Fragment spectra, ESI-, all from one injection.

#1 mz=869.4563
> 60 % | 809.4333 [C42H65O15- loss of C2H4O2]
25–60 % | 71.0139 [C3H3O2-]; 101.0245 [C4H5O3-]; 810.4365
5–25 % | 61.9883; 73.0297 [C3H5O2-]; 83.0139 [C4H3O2-]; 85.0295 [C4H5O2-]; 89.0245 [C3H5O3-]; 113.0249 [C5H5O3-]; 161.0454 [C6H9O5-]; 191.0565 [C7H11O6-]
≤ 5 % | 72.9931; 95.0138; 119.0349 [C4H7O4-]; 131.0349; 150.0325; 165.0557; 173.0456; 195.0662 [C10H11O4-]; 585.3781; 791.4264
Result: Composition C44H69O17-; not identified further. Energy setting: 27.5.

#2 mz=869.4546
> 60 % | 809.4332 [C42H65O15- loss of C2H4O2]
25–60 % | 71.0139 [C3H3O2-]; 85.0296 [C4H5O2-]; 101.0245 [C4H5O3-]
5–25 % | 61.9884; 73.0295 [C3H5O2-]; 83.0140 [C4H3O2-]; 87.0088 [C3H3O3-]; 89.0245 [C3H5O3-]; 113.0245 [C5H5O3-]; 161.0456 [C6H9O5-]; 747.4335 [C41H63O12-]; 810.4360
≤ 5 % | 88.9880 [C2HO4-]; 95.0139; 99.0090 [C4H3O3-]; 143.0355; 159.0298; 191.0564; 601.3746; 663.3762 [C36H55O11-]; 748.4374
Result: Composition C44H69O17-; not identified further. Energy setting: 27.5.

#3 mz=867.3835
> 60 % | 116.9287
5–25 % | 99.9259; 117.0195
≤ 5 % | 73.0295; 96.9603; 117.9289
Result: Unassigned. Energy setting: 27.5.

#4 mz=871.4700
> 60 % | 811.4489 [C42H67O15- loss of C2H4O2]
5–25 % | 61.9884; 71.0139 [C3H3O2-]; 73.0296 [C3H5O2-]; 83.0140 [C4H3O2-]; 85.0297 [C4H5O2-]; 89.0245 [C3H5O3-]; 96.9601; 101.0245 [C4H5O3-]; 113.0246 [C5H5O3-]; 191.0564 [C7H11O6-]; 487.3435 [C30H47O5-]; 649.3959 [C36H57O10-]; 767.4609 [C41H67O13-]; 793.4379 [C42H65O14- loss of C2H6O3]; 812.4520
≤ 5 % | 88.9881; 99.0090; 119.0352 [C4H7O4-]; 161.0455; 209.1183; 789.9523
Result: Composition C44H71O17-; not identified further. Energy setting: 27.5.

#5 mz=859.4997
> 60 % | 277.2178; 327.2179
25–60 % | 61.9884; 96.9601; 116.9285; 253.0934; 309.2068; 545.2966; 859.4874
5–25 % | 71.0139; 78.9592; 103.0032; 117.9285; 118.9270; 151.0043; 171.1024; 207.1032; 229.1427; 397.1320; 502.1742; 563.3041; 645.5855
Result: Not annotated. Energy setting: 27.5.

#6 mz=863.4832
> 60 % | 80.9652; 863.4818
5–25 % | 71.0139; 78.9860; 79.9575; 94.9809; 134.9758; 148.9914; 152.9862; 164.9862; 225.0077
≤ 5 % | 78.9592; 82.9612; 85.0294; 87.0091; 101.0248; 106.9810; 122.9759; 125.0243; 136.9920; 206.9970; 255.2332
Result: No confident match or formula. Energy setting: 27.5.

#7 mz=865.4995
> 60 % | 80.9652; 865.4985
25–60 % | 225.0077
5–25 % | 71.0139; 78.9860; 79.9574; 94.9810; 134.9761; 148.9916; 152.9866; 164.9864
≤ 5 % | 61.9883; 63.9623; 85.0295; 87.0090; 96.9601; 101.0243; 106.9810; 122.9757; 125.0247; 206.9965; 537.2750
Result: Unassigned. Energy setting: 27.5.

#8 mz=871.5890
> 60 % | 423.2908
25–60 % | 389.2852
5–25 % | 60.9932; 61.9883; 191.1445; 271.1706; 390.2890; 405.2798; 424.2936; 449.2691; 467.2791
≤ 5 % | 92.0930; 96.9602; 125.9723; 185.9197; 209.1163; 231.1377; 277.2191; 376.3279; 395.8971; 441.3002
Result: Unassigned. Energy setting: 27.5.

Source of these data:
Species named by the depositors: Ilex latifolia
MS platform: Q Exactive
Dataset: Reference metabolome of Ilex latifolia, several tissues, redundant spectra removed
